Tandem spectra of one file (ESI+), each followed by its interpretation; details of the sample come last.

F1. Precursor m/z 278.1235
strong (>30%): 260.1129 [C11H18NO6+ (loss of H2O)] 242.1023 [C11H16NO5+ (loss of 2 H2O)]
medium (5-30%): 278.1243 [C11H20NO7+ (precursor)] 128.0706 [C6H10NO2+] 116.0705 [C5H10NO2+] 232.1182 [C10H18NO5+ (loss of CH2O2)] 214.1071 [C10H16NO4+ (loss of CH2O2 + H2O)]
weak (<5%): 260.0810 70.0654 [C4H8N+]
Which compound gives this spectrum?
Ion C11H20NO7+, likely [M+H]+ of C11H19NO7; structure open. Likely class: Carboxylic acids and derivatives. Observed at 14.4 min. Energy setting: 30.
Structure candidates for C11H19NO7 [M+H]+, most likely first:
  N-(1-Deoxy-1-fructosyl)proline, O=C(O)C1CCCN1CC1(O)OC(CO)C(O)C1O, p=19%
  O=C(O)C1CCCN1CC1(O)OCC(O)C(O)C1O, p=16%
  O=C(OCC1OC(O)C(O)C(O)C1O)C1CCCN1, p=4%
  O=CC(O)C(O)C(O)C(O)CN1CCCC1C(=O)O (in silico), p=4%
  none of these, p=57%

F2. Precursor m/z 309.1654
strong (>30%): 84.0813 [C5H10N+] 309.1663 [C12H25N2O7+ (precursor)] 273.1447 [C12H21N2O5+ (loss of 2 H2O)] 291.1551 [C12H23N2O6+ (loss of H2O)] 225.1230 [C11H17N2O3+ (loss of CH8O4)] 128.0705 [C6H10NO2+] 147.1126 [C6H15N2O2+]
medium (5-30%): 130.0866 [C6H12NO2+] 274.1287 86.0970 [C5H12N+] 111.0443 [C6H7O2+] 212.1279 [C11H18NO3+ (loss of CH7NO4)] 256.1190 [C12H18NO5+ (loss of 2 H2O + NH3)] 210.0492
What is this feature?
Tentative: fructosyl-lysine (C12H24N2O7, [M+H]+), NC(CCCCNCC(=O)C(O)C(O)C(O)CO)C(=O)O, or a close isomer. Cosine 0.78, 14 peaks. Observed at 14.3 min. Energy setting: 30.

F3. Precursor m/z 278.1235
strong (>30%): 260.1128 [C11H18NO6+ (loss of H2O)]
medium (5-30%): 242.1022 [C11H16NO5+ (loss of 2 H2O)] 128.0704 [C6H10NO2+] 232.1176 [C10H18NO5+ (loss of CH2O2)] 278.1228 [C11H20NO7+ (precursor)] 214.1073 [C10H16NO4+ (loss of CH2O2 + H2O)] 116.0706 [C5H10NO2+]
weak (<5%): 70.0649 [C4H8N+] 260.0828 260.1449 266.8635
Best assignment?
Ion C11H20NO7+, likely [M+H]+ of C11H19NO7; structure open. Likely class: Carboxylic acids and derivatives. Observed at 14.3 min. Energy setting: 30.
Structure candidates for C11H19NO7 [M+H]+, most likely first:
  N-(1-Deoxy-1-fructosyl)proline, O=C(O)C1CCCN1CC1(O)OC(CO)C(O)C1O, p=19%
  O=C(O)C1CCCN1CC1(O)OCC(O)C(O)C1O, p=16%
  O=C(OCC1OC(O)C(O)C(O)C1O)C1CCCN1, p=4%
  O=CC(O)C(O)C(O)C(O)CN1CCCC1C(=O)O (in silico), p=4%
  none of these, p=57%

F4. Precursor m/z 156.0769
strong (>30%): 110.0713 [C5H8N3+ (loss of CH2O2)]
medium (5-30%): 156.0771 [C6H10N3O2+ (precursor)] 95.0605 [C5H7N2+ (loss of CH3NO2)]
weak (<5%): 93.0447 [C5H5N2+ (loss of CH5NO2)] 83.0605 138.0551
Annotation?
The ion is C6H10N3O2+. Likely class: Carboxylic acids and derivatives. Observed at 14.2 min. Energy setting: 30.

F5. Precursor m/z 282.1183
strong (>30%): 264.1073 [C10H18NO7+ (loss of H2O)] 246.0975 [C10H16NO6+ (loss of 2 H2O)] 144.0667 190.0987 95.0610
medium (5-30%): 120.0662 [C4H10NO3+] 186.0762 [C8H12NO4+ (loss of C2H8O4)] 97.0289 [C5H5O2+] 282.1194 [C10H20NO8+ (precursor)] 238.1213 102.0551 [C4H8NO2+] 253.8205 243.2171
Annotation?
Ion C10H20NO8+, likely [M+H]+ of C10H19NO8; structure open. Observed at 14.2 min. Energy setting: 30.
Structure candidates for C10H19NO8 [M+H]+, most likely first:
  CC(O)C(NCC1(O)OCC(O)C(O)C1O)C(=O)O, p=13%
  CC(O)C(NC(C=O)C(O)C(O)C(O)CO)C(=O)O (in silico), p=9%
  CC(O)C(N)C(=O)OC(C=O)C(O)C(O)C(O)CO, p=7%
  CC(OCC1OC(O)C(O)C(O)C1O)C(N)C(=O)O, p=5%
  none of these, p=66%

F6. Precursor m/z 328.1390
strong (>30%): 310.1286 [C15H20NO6+ (loss of H2O)] 292.1187 [C15H18NO5+ (loss of 2 H2O)]
medium (5-30%): 264.1234 [C14H18NO4+ (loss of CH2O2 + H2O)] 209.7621 120.0810 [C8H10N+] 166.0866 [C9H12NO2+] 132.0806 [C9H10N+] 127.0392 [C6H7O3+] 209.7822 274.1070 [C15H16NO4+ (loss of 3 H2O)]
Identity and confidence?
Ion C15H22NO7+, likely [M+H]+ of C15H21NO7; structure open. Likely class: Carboxylic acids and derivatives. Observed at 14.4 min. Energy setting: 30.
Structure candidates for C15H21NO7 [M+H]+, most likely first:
  NC(Cc1ccccc1)C(=O)OCC(O)C(O)C(O)C(O)C=O, p=11%
  O=CC(NC(Cc1ccccc1)C(=O)O)C(O)C(O)C(O)CO, p=6%
  NC(Cc1ccccc1)C(=O)OC(C=O)C(O)C(O)C(O)CO, p=4%
  none of these, p=79%

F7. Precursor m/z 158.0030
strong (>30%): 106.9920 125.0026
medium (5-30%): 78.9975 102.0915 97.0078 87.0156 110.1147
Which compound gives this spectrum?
Unassigned. Observed at 14.1 min. Energy setting: 30.

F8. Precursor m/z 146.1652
strong (>30%): 72.0808 [C4H10N+ (*CCCCN)]
medium (5-30%): 112.1120 123.9641 146.1647 [C7H20N3+ (precursor)] 123.9738 129.1393 [C7H17N2+ (loss of NH3)] 67.9313 75.0919 [C3H11N2+ (loss of C4H9N)]
Identity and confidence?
C7H19N3, seen as [M+H]+; assigned to spermidine, NCCCCNCCCN. Likely class: Organonitrogen compounds. Observed at 14.2 min. Energy setting: 30.
Structure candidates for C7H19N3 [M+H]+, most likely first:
  spermidine, NCCCCNCCCN, p=92%
  none of these, p=8%

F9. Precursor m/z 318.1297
strong (>30%): 190.0975 [C10H12N3O+] 238.1187 [C11H16N3O3+ (loss of CH4O4)] 282.1082 [C12H16N3O5+ (loss of 2 H2O)] 318.1295 [C12H20N3O7+ (precursor)] 95.0606 [C5H7N2+] 300.1192 [C12H18N3O6+ (loss of H2O)] 156.0768 [C6H10N3O2+]
medium (5-30%): 220.1079 [C11H14N3O2+ (loss of CH6O5)] 81.0342 [C5H5O+] 110.0710 [C5H8N3+] 256.1296 [C11H18N3O4+ (loss of CH2O3)] 202.0977 [C11H12N3O+] 124.0869 [C6H10N3+] 194.0920 [C9H12N3O2+]
Annotation?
Ion C12H20N3O7+, likely [M+H]+ of C12H19N3O7; structure open. Likely class: Carboxylic acids and derivatives. Observed at 14.4 min. Energy setting: 30.
Structure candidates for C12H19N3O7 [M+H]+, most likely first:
  <small>D</small>-Fructose-<small>L</small>-histidine, O=C(O)C(Cc1cnc[nH]1)NCC(=O)C(O)C(O)C(O)CO, p=20%
  N-(1-Deoxy-1-fructosyl)histidine, O=C(O)C(Cc1c[nH]cn1)NCC1(O)OC(CO)C(O)C1O, p=12%
  O=C(O)C(Cc1cnc[nH]1)NCC1(O)OCC(O)C(O)C1O, p=5%
  none of these, p=63%

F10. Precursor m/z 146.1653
strong (>30%): 72.0809 [C4H10N+ (*CCCCN)] 123.9648
medium (5-30%): 112.1121 58.0655 [C3H8N+ (loss of C4H12N2)] 129.1388 [C7H17N2+ (loss of NH3)] 130.1265 75.9508
Annotation?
C7H19N3, seen as [M+H]+; assigned to spermidine, NCCCCNCCCN. Likely class: Organonitrogen compounds. Observed at 14.2 min. Energy setting: 30.
Structure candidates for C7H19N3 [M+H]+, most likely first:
  spermidine, NCCCCNCCCN, p=92%
  none of these, p=8%

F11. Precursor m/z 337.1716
strong (>30%): 337.1718 [C12H25N4O7+ (precursor)]
medium (5-30%): 70.0652 [C4H8N+] 175.1192 [C6H15N4O2+] 114.1025 [C5H12N3+] 60.0558 112.0868 [C5H10N3+] 319.1605 [C12H23N4O6+ (loss of H2O)] 257.1605 [C11H21N4O3+ (loss of CH4O4)]
weak (<5%): 158.0923 [C6H12N3O2+] 242.1022 [C11H16NO5+ (loss of CH9N3O2)] 130.0971 [C5H12N3O+] 116.0705 [C5H10NO2+] 198.1126 [C10H16NO3+] 173.1399 [C7H17N4O+]
Identity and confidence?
Ion C12H25N4O7+, likely [M+H]+ of C12H24N4O7; structure open. Observed at 14.3 min. Energy setting: 30.
Structure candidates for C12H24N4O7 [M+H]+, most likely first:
  N2-Fructopyranosylarginine, N=C(N)NCCCC(NCC1(O)OCC(O)C(O)C1O)C(=O)O, p=22%
  NC(N)=NCCCC(NCC(=O)C(O)C(O)C(O)CO)C(=O)O, p=9%
  NC(N)=NCCCC(NC1C(O)OC(CO)C(O)C1O)C(=O)O, p=5%
  none of these, p=64%

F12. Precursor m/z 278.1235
strong (>30%): 260.1130 [C11H18NO6+ (loss of H2O)] 242.1026 [C11H16NO5+ (loss of 2 H2O)]
medium (5-30%): 128.0706 [C6H10NO2+] 232.1175 [C10H18NO5+ (loss of CH2O2)] 278.1223 [C11H20NO7+ (precursor)] 116.0706 [C5H10NO2+] 214.1071 [C10H16NO4+ (loss of CH2O2 + H2O)] 70.0651 [C4H8N+]
weak (<5%): 260.1447 260.0801 212.0563
Identity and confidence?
Ion C11H20NO7+, likely [M+H]+ of C11H19NO7; structure open. Likely class: Carboxylic acids and derivatives. Observed at 14.2 min. Energy setting: 30.
Structure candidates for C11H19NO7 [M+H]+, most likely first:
  N-(1-Deoxy-1-fructosyl)proline, O=C(O)C1CCCN1CC1(O)OC(CO)C(O)C1O, p=19%
  O=C(O)C1CCCN1CC1(O)OCC(O)C(O)C1O, p=16%
  O=C(OCC1OC(O)C(O)C(O)C1O)C1CCCN1, p=4%
  O=CC(O)C(O)C(O)C(O)CN1CCCC1C(=O)O (in silico), p=4%
  none of these, p=57%

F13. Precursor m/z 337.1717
strong (>30%): 337.1718 [C12H25N4O7+ (precursor)]
medium (5-30%): 70.0652 [C4H8N+] 175.1190 [C6H15N4O2+] 60.0559 257.1604 [C11H21N4O3+ (loss of CH4O4)] 114.1024 [C5H12N3+] 319.1618 [C12H23N4O6+ (loss of H2O)] 112.0870 [C5H10N3+]
weak (<5%): 158.0929 [C6H12N3O2+] 198.1133 [C10H16NO3+] 130.0978 [C5H12N3O+] 242.1024 [C11H16NO5+ (loss of CH9N3O2)] 173.1399 [C7H17N4O+] 116.0706 [C5H10NO2+]
What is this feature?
Ion C12H25N4O7+, likely [M+H]+ of C12H24N4O7; structure open. Observed at 14.2 min. Energy setting: 30.
Structure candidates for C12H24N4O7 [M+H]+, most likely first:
  N2-Fructopyranosylarginine, N=C(N)NCCCC(NCC1(O)OCC(O)C(O)C1O)C(=O)O, p=22%
  NC(N)=NCCCC(NCC(=O)C(O)C(O)C(O)CO)C(=O)O, p=9%
  NC(N)=NCCCC(NC1C(O)OC(CO)C(O)C1O)C(=O)O, p=5%
  none of these, p=64%

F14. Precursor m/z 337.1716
strong (>30%): 337.1718 [C12H25N4O7+ (precursor)]
medium (5-30%): 70.0652 [C4H8N+] 175.1195 [C6H15N4O2+] 257.1612 [C11H21N4O3+ (loss of CH4O4)] 112.0869 [C5H10N3+] 114.1027 [C5H12N3+] 319.1621 [C12H23N4O6+ (loss of H2O)] 60.0559
weak (<5%): 198.1126 [C10H16NO3+] 242.1027 [C11H16NO5+ (loss of CH9N3O2)] 116.0704 [C5H10NO2+] 173.1400 [C7H17N4O+] 130.0976 [C5H12N3O+] 128.0703 [C6H10NO2+]
What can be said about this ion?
Ion C12H25N4O7+, likely [M+H]+ of C12H24N4O7; structure open. Observed at 14.4 min. Energy setting: 30.
Structure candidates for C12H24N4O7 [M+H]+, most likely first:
  N2-Fructopyranosylarginine, N=C(N)NCCCC(NCC1(O)OCC(O)C(O)C1O)C(=O)O, p=22%
  NC(N)=NCCCC(NCC(=O)C(O)C(O)C(O)CO)C(=O)O, p=9%
  NC(N)=NCCCC(NC1C(O)OC(CO)C(O)C1O)C(=O)O, p=5%
  none of these, p=64%

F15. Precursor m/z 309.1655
strong (>30%): 84.0813 [C5H10N+] 309.1657 [C12H25N2O7+ (precursor)] 291.1552 [C12H23N2O6+ (loss of H2O)] 273.1446 [C12H21N2O5+ (loss of 2 H2O)] 225.1239 [C11H17N2O3+ (loss of CH8O4)] 128.0702 [C6H10NO2+]
medium (5-30%): 130.0866 [C6H12NO2+] 86.0969 [C5H12N+] 274.1292 147.1130 [C6H15N2O2+] 111.0442 [C6H7O2+] 256.1174 [C12H18NO5+ (loss of 2 H2O + NH3)] 81.0339 [C5H5O+] 164.1077 [C10H14NO+]
Identity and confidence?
Tentative: fructosyl-lysine (C12H24N2O7, [M+H]+), NC(CCCCNCC(=O)C(O)C(O)C(O)CO)C(=O)O, or a close isomer. Belongs to Carboxylic acids and derivatives. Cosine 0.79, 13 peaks. Observed at 14.4 min. Energy setting: 30.

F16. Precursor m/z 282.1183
strong (>30%): 264.1080 [C10H18NO7+ (loss of H2O)] 246.0981 [C10H16NO6+ (loss of 2 H2O)] 144.0661 [C6H10NO3+] 190.0979
medium (5-30%): 120.0654 [C4H10NO3+] 73.0291 [C3H5O2+] 244.1973 69.9492
Which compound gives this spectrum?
Ion C10H20NO8+, likely [M+H]+ of C10H19NO8; structure open. Observed at 14.4 min. Energy setting: 30.
Structure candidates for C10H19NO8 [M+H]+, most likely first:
  CC(O)C(NC(C=O)C(O)C(O)C(O)CO)C(=O)O (in silico), p=13%
  CC(O)C(N)C(=O)OC(C=O)C(O)C(O)C(O)CO, p=6%
  CC(OCC1OC(O)C(O)C(O)C1O)C(N)C(=O)O, p=5%
  none of these, p=76%

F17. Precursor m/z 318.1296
strong (>30%): 190.0975 [C10H12N3O+] 238.1186 [C11H16N3O3+ (loss of CH4O4)] 282.1086 [C12H16N3O5+ (loss of 2 H2O)] 318.1300 [C12H20N3O7+ (precursor)] 300.1190 [C12H18N3O6+ (loss of H2O)] 156.0772 [C6H10N3O2+] 95.0607 [C5H7N2+]
medium (5-30%): 220.1085 [C11H14N3O2+ (loss of CH6O5)] 81.0341 [C5H5O+] 110.0714 [C5H8N3+] 256.1282 202.0973 [C11H12N3O+] 83.0608 [C4H7N2+] 194.0925 [C9H12N3O2+]
Annotation?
Ion C12H20N3O7+, likely [M+H]+ of C12H19N3O7; structure open. Likely class: Carboxylic acids and derivatives. Observed at 14.3 min. Energy setting: 30.
Structure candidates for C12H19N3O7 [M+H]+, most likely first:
  <small>D</small>-Fructose-<small>L</small>-histidine, O=C(O)C(Cc1cnc[nH]1)NCC(=O)C(O)C(O)C(O)CO, p=20%
  N-(1-Deoxy-1-fructosyl)histidine, O=C(O)C(Cc1c[nH]cn1)NCC1(O)OC(CO)C(O)C1O, p=12%
  O=C(O)C(Cc1cnc[nH]1)NCC1(O)OCC(O)C(O)C1O, p=5%
  none of these, p=63%

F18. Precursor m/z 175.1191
strong (>30%): 70.0652 [C4H8N+] 175.1190 [C6H15N4O2+ (precursor)] 60.0559 116.0707 [C5H10NO2+ (*CCCC(N)C(=O)O)]
medium (5-30%): 130.0974 [C5H12N3O+ (loss of CH3NO)] 158.0926 [C6H12N3O2+ (loss of NH3)] 87.0445 115.0581 112.0878
Best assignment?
C6H14N4O2, seen as [M+H]+. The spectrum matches Arginine, N=C(N)NCCCC(N)C(=O)O (MSI level 2). Class: Carboxylic acids and derivatives. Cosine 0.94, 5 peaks. Observed at 14.4 min. Energy setting: 30.

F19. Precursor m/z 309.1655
strong (>30%): 84.0812 [C5H10N+] 309.1660 [C12H25N2O7+ (precursor)] 273.1442 [C12H21N2O5+ (loss of 2 H2O)] 291.1557 [C12H23N2O6+ (loss of H2O)] 128.0709 [C6H10NO2+] 225.1231 [C11H17N2O3+ (loss of CH8O4)] 130.0866 [C6H12NO2+]
medium (5-30%): 147.1128 [C6H15N2O2+] 256.1187 [C12H18NO5+ (loss of 2 H2O + NH3)] 86.0970 [C5H12N+] 111.0441 [C6H7O2+] 274.1295 81.0343 [C5H5O+] 212.1281 [C11H18NO3+ (loss of CH7NO4)]
Which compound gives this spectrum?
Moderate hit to fructosyl-lysine, NC(CCCCNCC(=O)C(O)C(O)C(O)CO)C(=O)O; C12H24N2O7 as [M+H]+. The formula is firmer than the structure. Observed at 14.3 min. Energy setting: 30.

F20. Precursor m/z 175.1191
strong (>30%): 175.1193 [C6H15N4O2+ (precursor)] 70.0652 [C4H8N+] 60.0559 116.0705 [C5H10NO2+ (*CCCC(N)C(=O)O)]
medium (5-30%): 130.0980 [C5H12N3O+ (loss of CH3NO)] 158.0928 [C6H12N3O2+ (loss of NH3)] 87.0444 112.0872 97.0761 118.8768 128.9939
Best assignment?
Putatively Arginine (C6H14N4O2, [M+H]+): N=C(N)NCCCC(N)C(=O)O. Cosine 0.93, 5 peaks. Observed at 14.2 min. Energy setting: 30.

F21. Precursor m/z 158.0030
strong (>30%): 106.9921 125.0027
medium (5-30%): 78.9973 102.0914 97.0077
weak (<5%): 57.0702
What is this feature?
Unassigned. Observed at 14.2 min. Energy setting: 30.

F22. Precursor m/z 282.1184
strong (>30%): 246.0972 [C10H16NO6+ (loss of 2 H2O)] 264.1073 [C10H18NO7+ (loss of H2O)] 144.0663 [C6H10NO3+] 186.0761 [C8H12NO4+ (loss of C2H8O4)] 190.0983
medium (5-30%): 65.9965 98.0609 [C5H8NO+] 97.0287 [C5H5O2+] 120.0651 [C4H10NO3+] 81.0341 [C5H5O+] 67.8833 191.0264 81.9060
Best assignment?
Ion C10H20NO8+, likely [M+H]+ of C10H19NO8; structure open. Observed at 14.2 min. Energy setting: 30.
Structure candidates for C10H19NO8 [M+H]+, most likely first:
  CC(O)C(NCC1(O)OCC(O)C(O)C1O)C(=O)O, p=13%
  CC(O)C(NC(C=O)C(O)C(O)C(O)CO)C(=O)O (in silico), p=9%
  CC(O)C(N)C(=O)OC(C=O)C(O)C(O)C(O)CO, p=7%
  CC(OCC1OC(O)C(O)C(O)C1O)C(N)C(=O)O, p=5%
  none of these, p=66%

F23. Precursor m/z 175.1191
strong (>30%): 175.1192 [C6H15N4O2+ (precursor)] 70.0652 [C4H8N+] 60.0558 116.0705 [C5H10NO2+ (*CCCC(N)C(=O)O)] 130.0978 [C5H12N3O+ (loss of CH3NO)]
medium (5-30%): 158.0932 [C6H12N3O2+ (loss of NH3)] 115.0871 [C5H11N2O+ (loss of CH4N2O)] 112.0870 [C5H10N3+ (loss of CH5NO2)] 87.0442 97.0763 153.1428
Identity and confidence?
Putatively Arginine (C6H14N4O2, [M+H]+): N=C(N)NCCCC(N)C(=O)O. Belongs to Organic acids and derivatives > Carboxylic acids and derivatives. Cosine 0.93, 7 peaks. Observed at 14.1 min. Energy setting: 30.

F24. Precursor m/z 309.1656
strong (>30%): 84.0812 [C5H10N+] 309.1660 [C12H25N2O7+ (precursor)] 291.1549 [C12H23N2O6+ (loss of H2O)] 273.1442 [C12H21N2O5+ (loss of 2 H2O)] 128.0708 [C6H10NO2+] 225.1237 [C11H17N2O3+ (loss of CH8O4)]
medium (5-30%): 130.0863 [C6H12NO2+] 147.1132 [C6H15N2O2+] 81.0341 [C5H5O+] 86.0969 [C5H12N+] 256.1179 [C12H18NO5+ (loss of 2 H2O + NH3)] 274.1277 212.1275 [C11H18NO3+ (loss of CH7NO4)] 111.0440 [C6H7O2+]
What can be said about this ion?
Level 3: C12H24N2O7 | [M+H]+ | fructosyl-lysine or isomer | NC(CCCCNCC(=O)C(O)C(O)C(O)CO)C(=O)O. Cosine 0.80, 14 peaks. Observed at 14.2 min. Energy setting: 30.

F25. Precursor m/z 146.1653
strong (>30%): 72.0808 [C4H10N+ (*CCCCN)] 123.9651
medium (5-30%): 112.1122 123.9740 58.0654 [C3H8N+ (loss of C4H12N2)] 64.9274 125.0462
What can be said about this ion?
C7H19N3, seen as [M+H]+; assigned to spermidine, NCCCCNCCCN. Likely class: Organonitrogen compounds. Observed at 14.3 min. Energy setting: 30.
Structure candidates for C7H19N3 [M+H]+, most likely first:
  spermidine, NCCCCNCCCN, p=91%
  none of these, p=9%

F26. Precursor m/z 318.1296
strong (>30%): 190.0976 [C10H12N3O+] 238.1188 [C11H16N3O3+ (loss of CH4O4)] 282.1084 [C12H16N3O5+ (loss of 2 H2O)] 300.1194 [C12H18N3O6+ (loss of H2O)] 318.1294 [C12H20N3O7+ (precursor)] 156.0770 [C6H10N3O2+] 95.0607 [C5H7N2+]
medium (5-30%): 220.1084 [C11H14N3O2+ (loss of CH6O5)] 110.0713 [C5H8N3+] 256.1286 [C11H18N3O4+ (loss of CH2O3)] 81.0340 [C5H5O+] 202.0973 [C11H12N3O+] 96.0449 [C5H6NO+] 124.0873 [C6H10N3+]
Annotation?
Ion C12H20N3O7+, likely [M+H]+ of C12H19N3O7; structure open. Likely class: Carboxylic acids and derivatives. Observed at 14.2 min. Energy setting: 30.
Structure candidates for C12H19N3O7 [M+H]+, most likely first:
  <small>D</small>-Fructose-<small>L</small>-histidine, O=C(O)C(Cc1cnc[nH]1)NCC(=O)C(O)C(O)C(O)CO, p=20%
  N-(1-Deoxy-1-fructosyl)histidine, O=C(O)C(Cc1c[nH]cn1)NCC1(O)OC(CO)C(O)C1O, p=12%
  O=C(O)C(Cc1cnc[nH]1)NCC1(O)OCC(O)C(O)C1O, p=5%
  none of these, p=63%

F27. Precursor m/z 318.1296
strong (>30%): 190.0975 [C10H12N3O+] 238.1187 [C11H16N3O3+ (loss of CH4O4)] 282.1085 [C12H16N3O5+ (loss of 2 H2O)] 318.1289 [C12H20N3O7+ (precursor)] 300.1196 [C12H18N3O6+ (loss of H2O)] 156.0769 [C6H10N3O2+] 95.0605 [C5H7N2+]
medium (5-30%): 220.1082 [C11H14N3O2+ (loss of CH6O5)] 81.0339 [C5H5O+] 110.0711 [C5H8N3+] 256.1291 [C11H18N3O4+ (loss of CH2O3)] 202.0982 [C11H12N3O+] 96.0447 [C5H6NO+] 194.0937
Best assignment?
Ion C12H20N3O7+, likely [M+H]+ of C12H19N3O7; structure open. Observed at 14.3 min. Energy setting: 30.
Structure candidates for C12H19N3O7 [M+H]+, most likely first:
  <small>D</small>-Fructose-<small>L</small>-histidine, O=C(O)C(Cc1cnc[nH]1)NCC(=O)C(O)C(O)C(O)CO, p=20%
  N-(1-Deoxy-1-fructosyl)histidine, O=C(O)C(Cc1c[nH]cn1)NCC1(O)OC(CO)C(O)C1O, p=12%
  O=C(O)C(Cc1cnc[nH]1)NCC1(O)OCC(O)C(O)C1O, p=5%
  none of these, p=63%

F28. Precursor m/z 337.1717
strong (>30%): 337.1717 [C12H25N4O7+ (precursor)]
medium (5-30%): 70.0652 [C4H8N+] 175.1190 [C6H15N4O2+] 114.1025 [C5H12N3+] 112.0870 [C5H10N3+] 60.0559 257.1607 [C11H21N4O3+ (loss of CH4O4)] 319.1615 [C12H23N4O6+ (loss of H2O)]
weak (<5%): 242.1022 [C11H16NO5+ (loss of CH9N3O2)] 173.1399 [C7H17N4O+] 158.0925 [C6H12N3O2+] 116.0703 [C5H10NO2+] 198.1131 [C10H16NO3+] 260.1134 [C11H18NO6+ (loss of CH7N3O)]
What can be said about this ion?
Ion C12H25N4O7+, likely [M+H]+ of C12H24N4O7; structure open. Observed at 14.2 min. Energy setting: 30.
Structure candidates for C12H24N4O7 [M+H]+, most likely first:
  N2-Fructopyranosylarginine, N=C(N)NCCCC(NCC1(O)OCC(O)C(O)C1O)C(=O)O, p=22%
  NC(N)=NCCCC(NCC(=O)C(O)C(O)C(O)CO)C(=O)O, p=9%
  NC(N)=NCCCC(NC1C(O)OC(CO)C(O)C1O)C(=O)O, p=5%
  none of these, p=64%

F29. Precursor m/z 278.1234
strong (>30%): 260.1129 [C11H18NO6+ (loss of H2O)] 242.1026 [C11H16NO5+ (loss of 2 H2O)]
medium (5-30%): 128.0709 [C6H10NO2+] 232.1183 [C10H18NO5+ (loss of CH2O2)] 116.0704 [C5H10NO2+] 214.1072 [C10H16NO4+ (loss of CH2O2 + H2O)] 278.1240 [C11H20NO7+ (precursor)] 260.0811
weak (<5%): 70.0653 [C4H8N+] 87.0596
Which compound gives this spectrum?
Ion C11H20NO7+, likely [M+H]+ of C11H19NO7; structure open. Observed at 14.2 min. Energy setting: 30.
Structure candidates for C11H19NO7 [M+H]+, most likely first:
  N-(1-Deoxy-1-fructosyl)proline, O=C(O)C1CCCN1CC1(O)OC(CO)C(O)C1O, p=19%
  O=C(O)C1CCCN1CC1(O)OCC(O)C(O)C1O, p=16%
  O=C(OCC1OC(O)C(O)C(O)C1O)C1CCCN1, p=4%
  O=CC(O)C(O)C(O)C(O)CN1CCCC1C(=O)O (in silico), p=4%
  none of these, p=57%

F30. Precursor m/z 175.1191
strong (>30%): 70.0652 [C4H8N+] 175.1191 [C6H15N4O2+ (precursor)] 60.0558 116.0705 [C5H10NO2+ (*CCCC(N)C(=O)O)]
medium (5-30%): 130.0977 [C5H12N3O+ (loss of CH3NO)] 158.0929 [C6H12N3O2+ (loss of NH3)] 87.0446 172.8098 115.9369
Which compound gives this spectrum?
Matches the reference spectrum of Arginine. Formula C6H14N4O2, ion [M+H]+, structure N=C(N)NCCCC(N)C(=O)O. Class: Organic acids and derivatives > Carboxylic acids and derivatives. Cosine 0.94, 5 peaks. Observed at 14.3 min. Energy setting: 30.

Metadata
MS platform: Thermo Q Exactive HF hybrid Orbitrap
Study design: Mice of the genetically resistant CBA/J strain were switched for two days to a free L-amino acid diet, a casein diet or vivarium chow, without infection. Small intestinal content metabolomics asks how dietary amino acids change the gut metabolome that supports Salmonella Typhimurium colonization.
Run type: pooled QC
Sample: chromatography: HILIC; XBridge BEH Amide (100 x 2.1mm,2.5um); material: Feces
Data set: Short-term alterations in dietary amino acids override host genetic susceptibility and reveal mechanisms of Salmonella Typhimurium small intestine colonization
